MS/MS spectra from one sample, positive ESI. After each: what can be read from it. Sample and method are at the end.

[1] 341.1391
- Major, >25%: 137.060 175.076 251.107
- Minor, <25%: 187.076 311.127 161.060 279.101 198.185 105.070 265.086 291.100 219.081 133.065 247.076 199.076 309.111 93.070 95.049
Composition C20H21O5+; not identified further. Estimated probability 1.00. Elutes at 2.6 min.
Peak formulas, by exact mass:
- m/z 311.127 C19H19O4+ loss of CH2O
- m/z 309.111 C19H17O4+ loss of CH4O
- m/z 291.100 C19H15O3+ loss of CH6O2
- m/z 279.101 C18H15O3+ loss of C2H6O2
- m/z 265.086 C17H13O3+ loss of C3H8O2
- m/z 251.107 C17H15O2+ loss of C3H6O3
- m/z 247.076 C17H11O2+ loss of C3H10O3
- m/z 219.081 C16H11O+ loss of C4H10O4
- m/z 199.076 C13H11O2+ loss of C7H10O3
- m/z 187.076 C12H11O2+ loss of C8H10O3
- m/z 175.076 C11H11O2+ loss of C9H10O3
- m/z 161.060 C10H9O2+ loss of C10H12O3
- m/z 137.060 C8H9O2+
- m/z 133.065 C9H9O+
- m/z 105.070 C8H9+
- m/z 95.049 C6H7O+
- m/z 93.070 C7H9+

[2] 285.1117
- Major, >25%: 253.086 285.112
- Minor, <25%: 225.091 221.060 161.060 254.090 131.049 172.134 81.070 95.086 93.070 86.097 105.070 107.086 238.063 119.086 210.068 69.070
Composition C17H17O4+; not identified further. Estimated probability 1.00. Elutes at 2.7 min.
Peak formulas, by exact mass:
- m/z 285.112 C17H17O4+ (precursor)
- m/z 253.086 C16H13O3+ loss of CH4O
- m/z 225.091 C15H13O2+ loss of C2H4O2
- m/z 221.060 C15H9O2+ loss of C2H8O2
- m/z 161.060 C10H9O2+ loss of C7H8O2
- m/z 131.049 C9H7O+ loss of C8H10O3
- m/z 107.086 C8H11+ loss of C9H6O4
- m/z 105.070 C8H9+ loss of C9H8O4
- m/z 95.086 C7H11+ loss of C10H6O4
- m/z 93.070 C7H9+ loss of C10H8O4
- m/z 81.070 C6H9+
Possible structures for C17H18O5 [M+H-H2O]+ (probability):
- guaiacyl chalcone, COc1cc(C=CC(O)c2ccc(O)c(OC)c2)ccc1O 0.40
- other 0.60

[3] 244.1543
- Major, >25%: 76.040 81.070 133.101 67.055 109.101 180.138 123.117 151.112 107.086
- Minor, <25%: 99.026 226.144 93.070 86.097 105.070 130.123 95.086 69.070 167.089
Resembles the [M+H]+ spectrum of 3-hydroxyundecanoyl glycine (CCCCCCCCC(O)CC(=O)NCC(=O)O, m/z 260.1856); the precursor differs by -CH4. So [M+H]+ of C12H21NO4. The link is tentative. Elutes at 2.7 min.
Peak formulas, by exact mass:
- m/z 226.144 C12H20NO3+ loss of H2O
- m/z 180.138 C11H18NO+ loss of CH2O2 + H2O
- m/z 151.112 C10H15O+ loss of C2H7NO3
- m/z 133.101 C10H13+ loss of C2H9NO4
- m/z 123.117 C9H15+ loss of C3H7NO4
- m/z 109.101 C8H13+ loss of C4H9NO4
- m/z 107.086 C8H11+ loss of C4H11NO4
- m/z 105.070 C8H9+ loss of C4H13NO4
- m/z 95.086 C7H11+ loss of C5H11NO4
- m/z 93.070 C7H9+ loss of C5H13NO4
- m/z 81.070 C6H9+ loss of C6H13NO4
- m/z 76.040 C2H6NO2+ loss of C10H16O2
- m/z 69.070 C5H9+ loss of C7H13NO4
- m/z 67.055 C5H7+ loss of C7H15NO4

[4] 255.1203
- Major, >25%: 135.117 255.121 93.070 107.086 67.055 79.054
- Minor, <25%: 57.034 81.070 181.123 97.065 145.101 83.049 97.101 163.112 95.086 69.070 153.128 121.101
Composition C11H20NaO5+; not identified further. This ion alone may not settle the call. Estimated probability 0.96. Elutes at 2.7 min.
Peak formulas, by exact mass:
- m/z 255.121 C11H20NaO5+ (precursor)
- m/z 181.123 C11H17O2+ loss of H3NaO3
- m/z 163.112 C11H15O+ loss of H5NaO4
- m/z 153.128 C10H17O+ loss of CH3NaO4
- m/z 135.117 C10H15+ loss of CH5NaO5
- m/z 121.101 C9H13+ loss of C2H7NaO5
- m/z 107.086 C8H11+ loss of C3H9NaO5
- m/z 97.101 C7H13+ loss of C4H7NaO5
- m/z 97.065 C6H9O+ loss of C5H11NaO4
- m/z 95.086 C7H11+ loss of C4H9NaO5
- m/z 93.070 C7H9+ loss of C4H11NaO5
- m/z 83.049 C5H7O+ loss of C6H13NaO4
- m/z 81.070 C6H9+ loss of C5H11NaO5
- m/z 79.054 C6H7+ loss of C5H13NaO5
- m/z 69.070 C5H9+ loss of C6H11NaO5
- m/z 67.055 C5H7+ loss of C6H13NaO5
- m/z 57.034 C3H5O+ loss of C8H15NaO4

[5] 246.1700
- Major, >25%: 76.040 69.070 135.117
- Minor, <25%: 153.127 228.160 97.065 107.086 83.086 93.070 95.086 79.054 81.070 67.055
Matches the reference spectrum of 3-hydroxydecanoyl glycine. Formula C12H23NO4, ion [M+H]+, structure CCCCCCCC(O)CC(=O)NCC(=O)O. No standard was run, so an isomer is possible. Elutes at 2.9 min.
Peak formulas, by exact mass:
- m/z 228.160 C12H22NO3+ loss of H2O
- m/z 153.127 C10H17O+ loss of C2H7NO3
- m/z 135.117 C10H15+ loss of C2H9NO4
- m/z 107.086 C8H11+ loss of C4H13NO4
- m/z 97.065 C6H9O+ loss of C6H15NO3
- m/z 95.086 C7H11+ loss of C5H13NO4
- m/z 93.070 C7H9+ loss of C5H15NO4
- m/z 83.086 C6H11+ loss of C6H13NO4
- m/z 81.070 C6H9+ loss of C6H15NO4
- m/z 79.054 C6H7+ loss of C6H17NO4
- m/z 76.040 C2H6NO2+ loss of C10H18O2
- m/z 69.070 C5H9+ loss of C7H15NO4
- m/z 67.055 C5H7+ loss of C7H17NO4

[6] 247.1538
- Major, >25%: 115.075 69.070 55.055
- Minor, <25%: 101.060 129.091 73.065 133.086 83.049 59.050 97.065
C12H23O5+; most likely C12H22O5 as [M+H]+. No structure assigned. Estimated probability 0.98. Elutes at 3.0 min.
Peak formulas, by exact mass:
- m/z 133.086 C6H13O3+ loss of C6H10O2
- m/z 129.091 C7H13O2+ loss of C5H10O3
- m/z 115.075 C6H11O2+ loss of C6H12O3
- m/z 101.060 C5H9O2+ loss of C7H14O3
- m/z 97.065 C6H9O+ loss of C6H14O4
- m/z 83.049 C5H7O+ loss of C7H16O4
- m/z 73.065 C4H9O+ loss of C8H14O4
- m/z 69.070 C5H9+ loss of C7H14O5
- m/z 59.050 C3H7O+ loss of C9H16O4
- m/z 55.055 C4H7+ loss of C8H16O5

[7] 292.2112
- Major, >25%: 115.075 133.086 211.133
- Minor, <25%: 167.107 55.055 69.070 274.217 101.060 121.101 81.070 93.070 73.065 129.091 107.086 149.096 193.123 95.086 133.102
C14H30NO5+; most likely C14H26O5 as [M+NH4]+. No structure assigned. Estimated probability 0.97. Elutes at 3.1 min.
Peak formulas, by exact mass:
- m/z 211.133 C12H19O3+ loss of C2H11NO2
- m/z 193.123 C12H17O2+ loss of C2H13NO3
- m/z 149.096 C10H13O+ loss of C4H17NO4
- m/z 133.102 C10H13+ loss of C4H17NO5
- m/z 133.086 C6H13O3+ loss of C8H17NO2
- m/z 129.091 C7H13O2+ loss of C7H17NO3
- m/z 121.101 C9H13+ loss of C5H17NO5
- m/z 115.075 C6H11O2+ loss of C8H19NO3
- m/z 107.086 C8H11+ loss of C6H19NO5
- m/z 101.060 C5H9O2+ loss of C9H21NO3
- m/z 95.086 C7H11+ loss of C7H19NO5
- m/z 93.070 C7H9+ loss of C7H21NO5
- m/z 81.070 C6H9+
- m/z 73.065 C4H9O+
- m/z 69.070 C5H9+
- m/z 55.055 C4H7+

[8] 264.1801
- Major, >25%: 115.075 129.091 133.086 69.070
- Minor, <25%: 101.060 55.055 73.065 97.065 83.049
C12H26NO5+; most likely C12H22O5 as [M+NH4]+. No structure assigned. Estimated probability 0.97. Elutes at 3.1 min.
Peak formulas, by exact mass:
- m/z 133.086 C6H13O3+ loss of C6H13NO2
- m/z 129.091 C7H13O2+ loss of C5H13NO3
- m/z 115.075 C6H11O2+ loss of C6H15NO3
- m/z 101.060 C5H9O2+ loss of C7H17NO3
- m/z 97.065 C6H9O+ loss of C6H17NO4
- m/z 83.049 C5H7O+ loss of C7H19NO4
- m/z 73.065 C4H9O+ loss of C8H17NO4
- m/z 69.070 C5H9+ loss of C7H17NO5
- m/z 55.055 C4H7+

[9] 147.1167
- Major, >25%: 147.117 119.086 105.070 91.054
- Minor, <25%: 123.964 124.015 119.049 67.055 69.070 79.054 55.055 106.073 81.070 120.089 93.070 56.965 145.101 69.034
Composition C11H15+; not identified further. Estimated probability 1.00. Elutes at 3.1 min.
Peak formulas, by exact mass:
- m/z 147.117 C11H15+ (precursor)
- m/z 119.086 C9H11+ loss of C2H4
- m/z 105.070 C8H9+ loss of C3H6
- m/z 93.070 C7H9+ loss of C4H6
- m/z 91.054 C7H7+ loss of C4H8
- m/z 81.070 C6H9+ loss of C5H6
- m/z 79.054 C6H7+ loss of C5H8
- m/z 69.070 C5H9+ loss of C6H6
- m/z 67.055 C5H7+ loss of C6H8
- m/z 55.055 C4H7+ loss of C7H8

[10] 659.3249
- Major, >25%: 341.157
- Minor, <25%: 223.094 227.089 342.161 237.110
C30H52NaO14+; most likely C15H26O7 as [2M+Na]+. No structure assigned. This ion alone may not settle the call. Estimated probability 0.91. Elutes at 3.2 min.
Peak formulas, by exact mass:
- m/z 341.157 C15H26NaO7+
- m/z 237.110 C11H18NaO4+
- m/z 227.089 C9H16NaO5+
- m/z 223.094 C10H16NaO4+

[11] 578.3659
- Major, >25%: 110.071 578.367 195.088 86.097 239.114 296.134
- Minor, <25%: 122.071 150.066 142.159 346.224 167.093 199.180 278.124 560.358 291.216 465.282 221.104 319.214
Composition C28H48N7O6+; not identified further. Estimated probability 0.90. Elutes at 3.3 min.
Peak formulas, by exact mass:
- m/z 578.367 C28H48N7O6+ (precursor)
- m/z 560.358 C28H46N7O5+ loss of H2O
- m/z 465.282 C22H37N6O5+ loss of C6H11NO
- m/z 291.216 C15H31O5+
- m/z 278.124 C12H16N5O3+
- m/z 239.114 C10H15N4O3+
- m/z 221.104 C10H13N4O2+
- m/z 199.180 C11H23N2O+
- m/z 195.088 C8H11N4O2+
- m/z 150.066 C7H8N3O+
- m/z 142.159 C9H20N+
- m/z 122.071 C6H8N3+
- m/z 110.071 C5H8N3+
- m/z 86.097 C5H12N+

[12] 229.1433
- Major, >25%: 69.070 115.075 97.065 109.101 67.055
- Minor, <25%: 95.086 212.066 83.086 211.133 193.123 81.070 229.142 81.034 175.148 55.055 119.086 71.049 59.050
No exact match. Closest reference: 10-Hydroxydecanoic acid, O=C(O)CCCCCCCCCO ([M+H-H2O]+ 171.1380), shifted by +58.0055 (+C2H2O2). That gives C12H21O4+. The scaffold is a hypothesis. Elutes at 3.3 min.
Peak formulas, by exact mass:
- m/z 229.142 C12H21O4+ (precursor)
- m/z 211.133 C12H19O3+ loss of H2O
- m/z 193.123 C12H17O2+ loss of 2 H2O
- m/z 115.075 C6H11O2+ loss of C6H10O2
- m/z 109.101 C8H13+ loss of C4H8O4
- m/z 97.065 C6H9O+ loss of C6H12O3
- m/z 95.086 C7H11+ loss of C5H10O4
- m/z 83.086 C6H11+ loss of C6H10O4
- m/z 81.070 C6H9+ loss of C6H12O4
- m/z 71.049 C4H7O+ loss of C8H14O3
- m/z 69.070 C5H9+ loss of C7H12O4
- m/z 67.055 C5H7+ loss of C7H14O4
- m/z 59.050 C3H7O+ loss of C9H14O3
- m/z 55.055 C4H7+ loss of C8H14O4

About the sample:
Source given for the study: environmental samples
Acquired on: Q Exactive
Preparation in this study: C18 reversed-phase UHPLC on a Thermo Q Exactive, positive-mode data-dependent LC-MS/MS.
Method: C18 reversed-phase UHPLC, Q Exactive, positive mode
Title: EMP 500 Metabolomics
Tags: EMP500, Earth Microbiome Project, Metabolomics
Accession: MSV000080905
